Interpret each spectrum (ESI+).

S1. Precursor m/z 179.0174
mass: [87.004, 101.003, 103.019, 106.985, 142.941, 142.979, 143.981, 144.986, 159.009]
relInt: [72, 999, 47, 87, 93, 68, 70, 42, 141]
Ion formula C4H12NaO2S2+; adduct and structure open. Another ion of the same compound would help confirm this. Elutes at 1.1 min.
Peak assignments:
  101.003 C2H6NaOS+ loss of C2H6OS

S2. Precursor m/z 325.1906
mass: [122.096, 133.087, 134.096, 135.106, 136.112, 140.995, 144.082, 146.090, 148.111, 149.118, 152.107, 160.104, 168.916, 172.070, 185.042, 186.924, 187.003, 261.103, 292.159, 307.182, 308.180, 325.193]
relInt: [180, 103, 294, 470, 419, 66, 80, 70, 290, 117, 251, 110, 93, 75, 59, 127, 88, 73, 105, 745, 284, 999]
Ion formula C20H25N2O2+; adduct and structure open. Class: Macroline alkaloids. Elutes at 1.8 min.
Peak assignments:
  122.096 C8H12N+
  134.096 C9H12N+ loss of C11H13NO2
  136.112 C9H14N+ loss of C11H11NO2
  144.082 C10H10N+ loss of C10H15NO2
  148.111 C10H14N+ loss of C10H11NO2
  152.107 C9H14NO+ loss of C11H11NO
  307.182 C20H23N2O+ loss of H2O
  325.193 C20H25N2O2+ (precursor)

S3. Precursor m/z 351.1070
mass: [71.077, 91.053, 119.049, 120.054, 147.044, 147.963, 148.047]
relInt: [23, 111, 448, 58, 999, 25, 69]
Ion formula C17H19O8+; adduct and structure open. Class: Cinnamic acids and derivatives. Elutes at 2.0 min.
Peak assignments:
  91.053 C7H7+
  119.049 C8H7O+
  147.044 C9H7O2+

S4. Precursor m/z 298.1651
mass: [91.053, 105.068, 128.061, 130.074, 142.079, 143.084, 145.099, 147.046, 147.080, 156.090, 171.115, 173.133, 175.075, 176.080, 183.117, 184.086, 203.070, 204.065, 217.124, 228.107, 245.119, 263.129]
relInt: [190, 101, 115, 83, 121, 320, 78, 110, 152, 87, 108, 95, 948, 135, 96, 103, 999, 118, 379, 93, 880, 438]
Ion formula C15H24NO5+; adduct and structure open. Elutes at 2.6 min.
Peak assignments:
  91.053 C7H7+
  105.068 C8H9+ loss of C7H15NO5
  143.084 C11H11+ loss of C4H13NO5
  147.080 C10H11O+ loss of C5H13NO4
  173.133 C13H17+ loss of C2H7NO5
  183.117 C14H15+ loss of CH9NO5
  203.070 C12H11O3+ loss of C3H13NO2
  217.124 C14H17O2+ loss of CH7NO3
  245.119 C15H17O3+ loss of 2 H2O + NH3
  263.129 C15H19O4+ loss of H2O + NH3
Ranked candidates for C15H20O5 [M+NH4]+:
  0.24 CC(C)C1CCC2=C(C(=O)OC2)C1C=C(CO)C(=O)O
  0.04 Koningic acid, CC(C)C1CCC2(CO2)C2C(=O)OCC(C(=O)O)=CC12
  0.72 other

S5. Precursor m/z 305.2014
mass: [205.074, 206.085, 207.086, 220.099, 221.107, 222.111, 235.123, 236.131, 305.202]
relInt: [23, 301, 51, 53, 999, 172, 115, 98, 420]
Ion formula C21H25N2+; adduct and structure open. Elutes at 3.0 min.
Peak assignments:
  221.107 C15H13N2+ loss of C6H12
  235.123 C16H15N2+ loss of C5H10
  305.202 C21H25N2+ (precursor)

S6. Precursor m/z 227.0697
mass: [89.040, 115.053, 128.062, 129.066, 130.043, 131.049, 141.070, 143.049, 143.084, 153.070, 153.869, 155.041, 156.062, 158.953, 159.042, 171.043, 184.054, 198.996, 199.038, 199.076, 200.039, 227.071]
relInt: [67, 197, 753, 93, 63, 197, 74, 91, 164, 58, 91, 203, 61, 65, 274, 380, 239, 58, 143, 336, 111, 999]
Ion formula C14H11O3+; adduct and structure open. Elutes at 3.4 min.
Peak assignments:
  89.040 C7H5+ loss of C7H6O3
  115.053 C9H7+ loss of C5H4O3
  131.049 C9H7O+ loss of C5H4O2
  141.070 C11H9+ loss of C3H2O3
  143.049 C10H7O+ loss of C4H4O2
  143.084 C11H11+ loss of C3O3
  153.070 C12H9+ loss of C2H2O3
  171.043 C11H7O2+ loss of C3H4O
  199.038 C12H7O3+ loss of C2H4
  199.076 C13H11O2+ loss of CO
  227.071 C14H11O3+ (precursor)

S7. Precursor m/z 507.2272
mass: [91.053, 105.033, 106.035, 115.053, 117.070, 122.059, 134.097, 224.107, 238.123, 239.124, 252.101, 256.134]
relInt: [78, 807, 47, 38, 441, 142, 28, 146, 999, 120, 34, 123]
C32H30N2O4, seen as [M+H]+; assigned to Asperphenamate, O=C(NC(COC(=O)C(Cc1ccccc1)NC(=O)c1ccccc1)Cc1ccccc1)c1ccccc1. Class: Carboxylic acids and derivatives. Elutes at 3.8 min.
Peak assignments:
  91.053 C7H7+ benzyl/tropylium
  105.033 C7H5O+ benzoyl
  117.070 C9H9+
  122.059 C7H8NO+ from *NC(=O)c1ccccc1
  224.107 C15H14NO+ from *C(Cc1ccccc1)NC(=O)c1ccccc1
  238.123 C16H16NO+ from *CC(Cc1ccccc1)NC(=O)c1ccccc1
  256.134 C16H18NO2+
Ranked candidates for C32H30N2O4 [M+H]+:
  0.99 Asperphenamate, O=C(NC(COC(=O)C(Cc1ccccc1)NC(=O)c1ccccc1)Cc1ccccc1)c1ccccc1
  0.01 other

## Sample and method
Acquired on: Maxis II HD Bruker q-TOF
Study design: A spectral library of natural product standards from the NIH NGC collection, analysed by untargeted LC-MS/MS in positive ionization mode. Each run is a pooled well of pure compounds from a 96-well plate, so there are no experimental groups to compare.
Run type: standard
Project: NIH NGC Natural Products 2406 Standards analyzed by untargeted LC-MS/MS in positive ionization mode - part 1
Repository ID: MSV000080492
